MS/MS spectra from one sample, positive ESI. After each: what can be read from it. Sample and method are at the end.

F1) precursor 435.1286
389.123 = 100 [C20H21O8+ loss of CH2O2]
269.081 = 59 [C16H13O4+]
239.071 = 52 [C15H11O3+]
297.076 = 42 [C17H13O5+]
293.081 = 28 [C18H13O4+]
323.091 = 27 [C19H15O5+]
107.049 = 27 [C7H7O+]
241.086 = 23 [C15H13O3+]
223.076 = 21 [C15H11O2+]
371.113 = 20 [C20H19O7+ loss of CH2O2 + H2O]
Interpretation: C21H23O10+ fits the precursor and fragments; [M+H]+ of C21H22O10. Structure not assigned. Retention 5.5 min. CE 30.

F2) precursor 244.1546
123.117 = 100 [C9H15+]
86.097 = 41 [C5H12N+]
70.065 = 20 [C4H8N+]
84.081 = 20 [C5H10N+]
169.122 = 18 [C10H17O2+ loss of C2H5NO2]
129.103 = 15
208.141 = 14
244.156 = 12 [C12H22NO4+ precursor]
151.112 = 10 [C10H15O+ loss of C2H7NO3]
69.070 = 8 [C5H9+]
Interpretation: The ion is C12H22NO4+. Retention 5.6 min. CE 30.

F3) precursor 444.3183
86.097 = 100 [C5H12N+]
229.155 = 90 [C11H21N2O3+]
70.065 = 83 [C4H8N+]
444.318 = 71 [C21H42N5O5+ precursor]
84.081 = 46 [C5H10N+]
129.102 = 31 [C6H13N2O+]
72.081 = 26 [C4H10N+]
116.071 = 22 [C5H10NO2+]
147.113 = 21 [C6H15N2O2+]
184.074 = 20
Interpretation: Likely formula C21H41N5O5 ([M+H]+, ion C21H42N5O5+). Retention 5.5 min. CE 30.

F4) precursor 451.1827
120.081 = 100 [C8H10N+]
132.066 = 36 [C5H10NO3+]
451.185 = 32 [C20H27N4O8+ precursor]
320.124 = 27 [C15H18N3O5+]
86.097 = 19 [C5H12N+]
70.065 = 17 [C4H8N+]
292.130 = 16 [C14H18N3O4+]
84.081 = 15 [C5H10N+]
72.081 = 10 [C4H10N+]
116.071 = 8 [C5H10NO2+]
Interpretation: Likely formula C20H26N4O8 ([M+H]+, ion C20H27N4O8+). Class: Carboxylic acids and derivatives. Retention 5.5 min. CE 30.
Possible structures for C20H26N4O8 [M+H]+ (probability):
- NCC(=O)NC(CC(=O)O)C(=O)NC(Cc1ccccc1)C(=O)N1CC(O)CC1C(=O)O (in silico), p=0.11
- other, p=0.89

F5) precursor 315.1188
86.097 = 100 [C5H12N+]
84.081 = 91 [C5H10N+]
70.065 = 78 [C4H8N+]
116.070 = 65 [C5H10NO2+]
209.056 = 63 [C9H9N2O4+]
72.081 = 63 [C4H10N+]
179.045 = 61 [C8H7N2O3+]
191.045 = 40
129.102 = 38 [C6H13N2O+]
298.157 = 29
Interpretation: Likely formula C13H18N2O7 ([M+H]+, ion C13H19N2O7+). Retention 5.6 min. CE 30.

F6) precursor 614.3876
614.388 = 100 [C28H52N7O8+ precursor]
301.187 = 13 [C13H25N4O4+]
244.166 = 10 [C11H22N3O3+]
70.065 = 10 [C4H8N+]
86.097 = 10 [C5H12N+]
72.081 = 8 [C4H10N+]
127.087 = 7 [C6H11N2O+]
129.102 = 6 [C6H13N2O+]
84.081 = 5 [C5H10N+]
147.113 = 5 [C6H15N2O2+]
Interpretation: Likely formula C28H51N7O8 ([M+H]+, ion C28H52N7O8+). Retention 5.5 min. CE 30.
Possible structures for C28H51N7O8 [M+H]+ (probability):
- CC(C)CC(NC(=O)C(NC(=O)C(N)C(C)C)C(C)O)C(=O)NCC(=O)N1CCCC1C(=O)NC(CCCCN)C(=O)O (in silico), p=0.14
- other, p=0.86

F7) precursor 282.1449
86.097 = 100 [C5H12N+]
84.081 = 84 [C5H10N+]
178.086 = 76 [C10H12NO2+]
163.039 = 66 [C9H7O3+]
116.071 = 63 [C5H10NO2+]
70.065 = 54 [C4H8N+]
134.096 = 40 [C9H12N+]
265.118 = 38 [C13H17N2O4+ loss of NH3]
282.144 = 36 [C13H20N3O4+ precursor]
120.080 = 31 [C8H10N+]
Interpretation: The ion is C13H20N3O4+. Retention 5.5 min. CE 30.

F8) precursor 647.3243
228.135 = 100 [C10H18N3O3+]
126.055 = 84 [C6H8NO2+]
217.119 = 83 [C9H17N2O4+]
329.182 = 75
532.262 = 74 [C22H38N5O10+]
431.215 = 70 [C18H31N4O8+]
200.140 = 51 [C9H18N3O2+]
204.087 = 41 [C8H14NO5+]
116.071 = 38 [C5H10NO2+]
86.097 = 37 [C5H12N+]
Interpretation: Likely formula C27H46N6O12 ([M+H]+, ion C27H47N6O12+). Retention 5.5 min. CE 30.
Possible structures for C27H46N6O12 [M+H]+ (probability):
- CC(=O)NC1C(NC(=O)CC(N)C(=O)NC(CC(C)C)C(=O)NC(C(=O)N2CCCC2C(=O)O)C(C)O)OC(CO)C(O)C1O (in silico), p=0.09
- CC(=O)NC1C(OC(C)C(NC(=O)C(CC(C)C)NC(=O)C(N)CC(N)=O)C(=O)N2CCCC2C(=O)O)OC(CO)C(O)C1O (in silico), p=0.03
- other, p=0.88

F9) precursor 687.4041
687.406 = 100 [C30H55N8O10+ precursor]
186.124 = 40 [C8H16N3O2+]
214.119 = 22 [C9H16N3O3+]
72.081 = 21 [C4H10N+]
84.081 = 10 [C5H10N+]
313.187 = 10
262.141 = 8 [C11H16N7O+]
147.113 = 8 [C6H15N2O2+]
86.097 = 7 [C5H12N+]
129.103 = 7 [C6H13N2O+]
Interpretation: Likely formula C30H54N8O10 ([M+H]+, ion C30H55N8O10+). Retention 5.5 min. CE 30.

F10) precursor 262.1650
123.117 = 100 [C9H15+]
244.155 = 29 [C12H22NO4+ loss of H2O]
169.123 = 20 [C10H17O2+ loss of C2H7NO3]
151.112 = 11 [C10H15O+]
84.081 = 7 [C5H10N+]
109.101 = 7 [C8H13+]
86.097 = 6 [C5H12N+]
226.143 = 5 [C12H20NO3+ loss of 2 H2O]
81.070 = 5 [C6H9+]
120.081 = 4 [C8H10N+]
Interpretation: Likely formula C12H23NO5 ([M+H]+, ion C12H24NO5+). Retention 5.5 min. CE 30.

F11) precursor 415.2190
187.108 = 100 [C8H15N2O3+]
70.065 = 63 [C4H8N+]
86.097 = 25 [C5H12N+]
72.081 = 20 [C4H10N+]
84.081 = 17 [C5H10N+]
201.123 = 17 [C9H17N2O3+]
116.071 = 8 [C5H10NO2+]
129.102 = 5 [C6H13N2O+]
197.128 = 5 [C10H17N2O2+]
120.081 = 4 [C8H10N+]
Interpretation: Likely formula C18H30N4O7 ([M+H]+, ion C18H31N4O7+). Retention 5.5 min. CE 30.

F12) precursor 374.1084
147.044 = 100 [C9H7O2+]
86.097 = 71
70.065 = 61
84.081 = 46
72.081 = 42
129.102 = 19
120.081 = 19
56.050 = 17
116.070 = 16
84.045 = 15
Interpretation: The ion is C15H20NO10+. Retention 5.5 min. CE 30.

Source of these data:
MS platform: Thermo Q Exactive Orbitrap
Study design: Mouse intestinal contents were profiled by untargeted metabolomics to see how enterotoxigenic Bacteroides fragilis and its toxin BFT change the gut metabolome.
Run type: pooled QC
Run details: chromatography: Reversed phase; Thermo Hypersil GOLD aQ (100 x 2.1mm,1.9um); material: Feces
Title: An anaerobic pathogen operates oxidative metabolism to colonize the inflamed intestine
